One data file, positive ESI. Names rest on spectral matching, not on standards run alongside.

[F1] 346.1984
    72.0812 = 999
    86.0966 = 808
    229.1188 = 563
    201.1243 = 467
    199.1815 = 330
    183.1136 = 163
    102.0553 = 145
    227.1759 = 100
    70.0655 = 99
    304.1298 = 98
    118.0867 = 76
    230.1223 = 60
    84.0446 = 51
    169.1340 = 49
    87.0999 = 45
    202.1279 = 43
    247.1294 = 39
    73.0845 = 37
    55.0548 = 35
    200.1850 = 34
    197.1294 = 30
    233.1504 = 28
Likely formula C15H27N3O6 ([M+H]+, ion C15H28N3O6+). RT = 1.4 min.
Peak assignments: 70.0655 C4H8N+; 72.0812 C4H10N+; 84.0446 C4H6NO+; 86.0966 C5H12N+; 102.0553 C4H8NO2+; 118.0867 C5H12NO2+; 169.1340 C9H17N2O+; 183.1136 C9H15N2O2+; 199.1815 C11H23N2O+; 201.1243 C9H17N2O3+; 227.1759 C12H23N2O2+; 229.1188 C10H17N2O4+

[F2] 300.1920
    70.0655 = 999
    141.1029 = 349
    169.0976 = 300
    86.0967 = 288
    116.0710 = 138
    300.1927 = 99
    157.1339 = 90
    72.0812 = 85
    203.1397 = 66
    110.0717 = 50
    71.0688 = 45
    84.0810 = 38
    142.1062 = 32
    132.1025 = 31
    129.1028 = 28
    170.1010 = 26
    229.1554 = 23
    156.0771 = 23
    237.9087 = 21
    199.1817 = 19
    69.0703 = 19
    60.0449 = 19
Likely formula C14H25N3O4 ([M+H]+, ion C14H26N3O4+). Class: Carboxylic acids and derivatives. RT = 1.5 min.
Chance of each structure for C14H25N3O4 [M+H]+: Ala-Ile-Pro, CCC(C)C(NC(=O)C(C)N)C(=O)N1CCCC1C(=O)O, p=0.20; Ala-Leu-Pro, CC(C)CC(NC(=O)C(C)N)C(=O)N1CCCC1C(=O)O, p=0.07; other, p=0.73
Peak assignments: 70.0655 C4H8N+; 72.0812 C4H10N+; 86.0967 C5H12N+; 110.0717 C5H8N3+; 116.0710 C5H10NO2+; 141.1029 C7H13N2O+; 157.1339 C8H17N2O+; 169.0976 C8H13N2O2+; 203.1397 C9H19N2O3+ (loss of C5H7NO); 300.1927 C14H26N3O4+ precursor

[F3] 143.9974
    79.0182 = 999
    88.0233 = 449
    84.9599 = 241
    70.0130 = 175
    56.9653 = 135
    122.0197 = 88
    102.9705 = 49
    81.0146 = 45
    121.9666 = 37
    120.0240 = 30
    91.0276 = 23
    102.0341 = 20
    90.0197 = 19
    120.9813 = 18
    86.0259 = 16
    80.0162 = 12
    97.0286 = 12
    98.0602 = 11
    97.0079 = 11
No confident match or formula. RT = 1.5 min

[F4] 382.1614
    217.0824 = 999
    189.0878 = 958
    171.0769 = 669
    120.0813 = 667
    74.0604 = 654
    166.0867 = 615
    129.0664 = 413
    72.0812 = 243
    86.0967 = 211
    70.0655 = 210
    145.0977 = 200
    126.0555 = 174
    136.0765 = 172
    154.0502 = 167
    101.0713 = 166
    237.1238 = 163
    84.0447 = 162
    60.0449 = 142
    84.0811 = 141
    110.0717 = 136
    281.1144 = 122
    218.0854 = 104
Likely formula C17H23N3O7 ([M+H]+, ion C17H24N3O7+). RT = 1.6 min.
Chance of each structure for C17H23N3O7 [M+H]+: Asp-Thr-Phe, CC(O)C(NC(=O)C(N)CC(=O)O)C(=O)NC(Cc1ccccc1)C(=O)O, p=0.09; Ser-Glu-Phe, NC(CO)C(=O)NC(CCC(=O)O)C(=O)NC(Cc1ccccc1)C(=O)O, p=0.07; Glu-Ser-Phe, NC(CCC(=O)O)C(=O)NC(CO)C(=O)NC(Cc1ccccc1)C(=O)O, p=0.04; other, p=0.80
Peak assignments: 60.0449 C2H6NO+; 70.0655 C4H8N+; 72.0812 C4H10N+; 74.0604 C3H8NO+; 84.0447 C4H6NO+; 84.0811 C5H10N+; 86.0967 C5H12N+; 101.0713 C4H9N2O+; 110.0717 C5H8N3+; 120.0813 C8H10N+; 126.0555 C6H8NO2+; 129.0664 C5H9N2O2+; 136.0765 C8H10NO+; 145.0977 C6H13N2O2+; 154.0502 C7H8NO3+; 166.0867 C9H12NO2+; 171.0769 C7H11N2O3+; 189.0878 C7H13N2O4+; 217.0824 C8H13N2O5+; 237.1238 C12H17N2O3+; 281.1144 C13H17N2O5+

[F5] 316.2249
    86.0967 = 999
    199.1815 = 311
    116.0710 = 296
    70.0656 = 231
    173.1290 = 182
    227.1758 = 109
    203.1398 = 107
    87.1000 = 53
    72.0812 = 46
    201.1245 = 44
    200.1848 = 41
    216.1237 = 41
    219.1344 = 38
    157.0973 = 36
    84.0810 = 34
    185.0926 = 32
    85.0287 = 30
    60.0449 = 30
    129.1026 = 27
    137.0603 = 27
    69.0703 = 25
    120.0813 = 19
Likely formula C15H29N3O4 ([M+H]+, ion C15H30N3O4+). RT = 1.6 min.
Peak assignments: 70.0656 C4H8N+; 72.0812 C4H10N+; 86.0967 C5H12N+; 116.0710 C5H10NO2+; 173.1290 C8H17N2O2+; 199.1815 C11H23N2O+; 201.1245 C9H17N2O3+; 203.1398 C9H19N2O3+; 216.1237 C10H18NO4+; 227.1758 C12H23N2O2+ (loss of C3H7NO2)

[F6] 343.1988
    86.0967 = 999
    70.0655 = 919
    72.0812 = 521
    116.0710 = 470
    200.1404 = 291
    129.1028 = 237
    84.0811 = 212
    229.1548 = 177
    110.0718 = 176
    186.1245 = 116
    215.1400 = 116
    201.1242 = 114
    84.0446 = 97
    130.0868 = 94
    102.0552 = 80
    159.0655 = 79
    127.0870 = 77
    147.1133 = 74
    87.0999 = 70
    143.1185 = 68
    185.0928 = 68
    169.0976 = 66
Likely formula C15H26N4O5 ([M+H]+, ion C15H27N4O5+). RT = 1.6 min.
Peak assignments: 70.0655 C4H8N+; 72.0812 C4H10N+; 84.0446 C4H6NO+; 84.0811 C5H10N+; 86.0967 C5H12N+; 102.0552 C4H8NO2+; 110.0718 C5H8N3+; 116.0710 C5H10NO2+; 127.0870 C6H11N2O+; 129.1028 C6H13N2O+; 130.0868 C6H12NO2+; 143.1185 C7H15N2O+; 147.1133 C6H15N2O2+; 159.0655 C7H11O4+; 169.0976 C8H13N2O2+; 185.0928 C8H13N2O3+; 186.1245 C8H16N3O2+; 200.1404 C9H18N3O2+; 201.1242 C9H17N2O3+; 215.1400 C10H19N2O3+; 229.1548 C11H21N2O3+

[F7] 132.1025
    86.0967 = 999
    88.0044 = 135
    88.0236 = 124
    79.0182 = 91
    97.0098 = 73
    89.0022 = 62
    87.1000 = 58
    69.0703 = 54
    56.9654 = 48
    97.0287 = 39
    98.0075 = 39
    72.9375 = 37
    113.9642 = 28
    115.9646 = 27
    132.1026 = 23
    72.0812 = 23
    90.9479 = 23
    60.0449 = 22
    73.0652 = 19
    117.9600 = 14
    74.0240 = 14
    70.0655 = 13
Likely formula C6H13NO2 ([M+H]+, ion C6H14NO2+). Class: Carboxylic acids and derivatives. RT = 1.6 min.
Chance of each structure for C6H13NO2 [M+H]+: Leucine, CC(C)CC(N)C(=O)O, p=0.21; Isoleucine, CCC(C)C(N)C(=O)O, p=0.09; other, p=0.70
Peak assignments: 69.0703 C5H9+ (loss of CH5NO2); 86.0967 C5H12N+ (loss of CH2O2); 132.1026 C6H14NO2+ precursor

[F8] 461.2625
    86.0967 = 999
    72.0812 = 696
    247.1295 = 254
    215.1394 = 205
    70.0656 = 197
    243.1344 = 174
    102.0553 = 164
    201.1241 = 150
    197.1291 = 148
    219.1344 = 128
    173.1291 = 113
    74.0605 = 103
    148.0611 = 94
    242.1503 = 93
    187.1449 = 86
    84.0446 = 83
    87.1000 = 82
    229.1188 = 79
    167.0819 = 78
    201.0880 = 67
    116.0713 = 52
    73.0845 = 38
Composition C20H37N4O8+; not identified further. RT = 1.6 min.
Peak assignments: 70.0656 C4H8N+; 72.0812 C4H10N+; 74.0605 C3H8NO+; 84.0446 C4H6NO+; 86.0967 C5H12N+; 102.0553 C4H8NO2+; 116.0713 C5H10NO2+; 148.0611 C5H10NO4+; 167.0819 C8H11N2O2+; 173.1291 C8H17N2O2+; 187.1449 C9H19N2O2+; 197.1291 C10H17N2O2+; 201.0880 C8H13N2O4+; 201.1241 C9H17N2O3+; 215.1394 C10H19N2O3+; 219.1344 C9H19N2O4+; 229.1188 C10H17N2O4+; 242.1503 C11H20N3O3+; 243.1344 C11H19N2O4+; 247.1295 C10H19N2O5+

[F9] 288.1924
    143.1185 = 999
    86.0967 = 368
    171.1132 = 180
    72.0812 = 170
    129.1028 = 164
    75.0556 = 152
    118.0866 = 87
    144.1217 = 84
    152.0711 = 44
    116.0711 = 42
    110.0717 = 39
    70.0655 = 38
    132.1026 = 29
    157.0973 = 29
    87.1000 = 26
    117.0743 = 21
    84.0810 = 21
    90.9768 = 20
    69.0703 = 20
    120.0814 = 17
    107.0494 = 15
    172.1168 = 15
Likely formula C13H25N3O4 ([M+H]+, ion C13H26N3O4+). RT = 1.7 min.
Chance of each structure for C13H25N3O4 [M+H]+: Gly-Ile-Val, CCC(C)C(NC(=O)CN)C(=O)NC(C(=O)O)C(C)C, p=0.23; Gly-Leu-Val, CC(C)CC(NC(=O)CN)C(=O)NC(C(=O)O)C(C)C, p=0.07; other, p=0.70
Peak assignments: 72.0812 C4H10N+; 75.0556 C2H7N2O+; 86.0967 C5H12N+; 116.0711 C5H10NO2+; 118.0866 C5H12NO2+; 129.1028 C6H13N2O+; 143.1185 C7H15N2O+; 152.0711 C8H10NO2+; 171.1132 C8H15N2O2+

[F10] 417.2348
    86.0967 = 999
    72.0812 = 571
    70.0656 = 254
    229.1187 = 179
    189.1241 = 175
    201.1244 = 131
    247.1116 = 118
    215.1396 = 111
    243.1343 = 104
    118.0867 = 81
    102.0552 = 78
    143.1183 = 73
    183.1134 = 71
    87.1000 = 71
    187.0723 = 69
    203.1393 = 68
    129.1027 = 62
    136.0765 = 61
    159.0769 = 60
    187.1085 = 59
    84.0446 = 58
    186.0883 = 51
Likely formula C18H32N4O7 ([M+H]+, ion C18H33N4O7+). Class: Polypeptides. RT = 1.7 min.
Peak assignments: 70.0656 C4H8N+; 72.0812 C4H10N+; 84.0446 C4H6NO+; 86.0967 C5H12N+; 102.0552 C4H8NO2+; 118.0867 C5H12NO2+; 129.1027 C6H13N2O+; 136.0765 C8H10NO+; 143.1183 C7H15N2O+; 159.0769 C6H11N2O3+; 183.1134 C9H15N2O2+; 186.0883 C7H12N3O3+; 187.0723 C7H11N2O4+; 187.1085 C8H15N2O3+; 189.1241 C8H17N2O3+; 201.1244 C9H17N2O3+; 203.1393 C9H19N2O3+; 215.1396 C10H19N2O3+; 229.1187 C10H17N2O4+; 243.1343 C11H19N2O4+

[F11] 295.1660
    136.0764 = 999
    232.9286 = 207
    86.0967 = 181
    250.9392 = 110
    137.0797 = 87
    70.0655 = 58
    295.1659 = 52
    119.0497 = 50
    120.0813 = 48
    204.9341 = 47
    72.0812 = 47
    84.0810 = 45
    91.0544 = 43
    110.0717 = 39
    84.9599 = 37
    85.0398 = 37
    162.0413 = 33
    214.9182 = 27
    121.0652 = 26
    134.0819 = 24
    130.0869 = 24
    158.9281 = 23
C15H22N2O4, [M+H]+: H-Tyr-Leu-OH or an isomer (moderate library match). CC(C)CC(NC(=O)C(N)Cc1ccc(O)cc1)C(=O)O The isomer H-Tyr-Ile-OH (CCC(C)C(NC(=O)C(N)Cc1ccc(O)cc1)C(=O)O) fits about as well. Compound class: Carboxylic acids and derivatives. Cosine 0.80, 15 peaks. RT = 1.7 min.
Peak assignments: 70.0655 C4H8N+; 72.0812 C4H10N+; 84.0810 C5H10N+; 86.0967 C5H12N+; 91.0544 C7H7+; 119.0497 C8H7O+; 120.0813 C8H10N+; 121.0652 C8H9O+; 130.0869 C6H12NO2+; 136.0764 C8H10NO+; 295.1659 C15H23N2O4+ precursor

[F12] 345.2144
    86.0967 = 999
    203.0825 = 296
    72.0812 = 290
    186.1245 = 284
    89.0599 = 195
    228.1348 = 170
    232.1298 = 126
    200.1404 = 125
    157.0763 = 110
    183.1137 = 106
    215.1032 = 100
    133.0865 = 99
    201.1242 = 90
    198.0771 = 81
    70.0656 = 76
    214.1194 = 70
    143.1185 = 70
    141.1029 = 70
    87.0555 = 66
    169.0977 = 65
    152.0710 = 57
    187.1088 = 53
Likely formula C15H28N4O5 ([M+H]+, ion C15H29N4O5+). Class: Polypeptides. RT = 1.8 min.
Chance of each structure for C15H28N4O5 [M+H]+: Leu-Asn-Val, CC(C)CC(N)C(=O)NC(CC(N)=O)C(=O)NC(C(=O)O)C(C)C, p=0.11; Ile-Asn-Val, CCC(C)C(N)C(=O)NC(CC(N)=O)C(=O)NC(C(=O)O)C(C)C, p=0.10; other, p=0.79
Peak assignments: 70.0656 C4H8N+; 72.0812 C4H10N+; 86.0967 C5H12N+; 87.0555 C3H7N2O+; 89.0599 C4H9O2+; 133.0865 C6H13O3+; 141.1029 C7H13N2O+; 143.1185 C7H15N2O+; 152.0710 C8H10NO2+; 157.0763 C10H9N2+; 169.0977 C8H13N2O2+; 183.1137 C9H15N2O2+; 186.1245 C8H16N3O2+; 187.1088 C8H15N2O3+; 198.0771 C9H12NO4+; 200.1404 C9H18N3O2+; 201.1242 C9H17N2O3+; 214.1194 C9H16N3O3+; 215.1032 C9H15N2O4+; 228.1348 C10H18N3O3+; 232.1298 C9H18N3O4+

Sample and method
Species: Mus musculus
Acquired on: Q-Exactive
Preparation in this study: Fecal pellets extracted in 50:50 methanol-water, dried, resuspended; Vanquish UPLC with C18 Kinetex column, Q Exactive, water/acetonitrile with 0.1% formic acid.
Study design: Fecal metabolomes of atherosclerosis-prone knockout mice on a high-fat diet were followed over time. Mice were exposed to intermittent hypoxia and hypercapnia (a model of sleep apnea) or room air to find gut metabolites predicting exposure.
Material: feces
Study: assorted dataset
Repository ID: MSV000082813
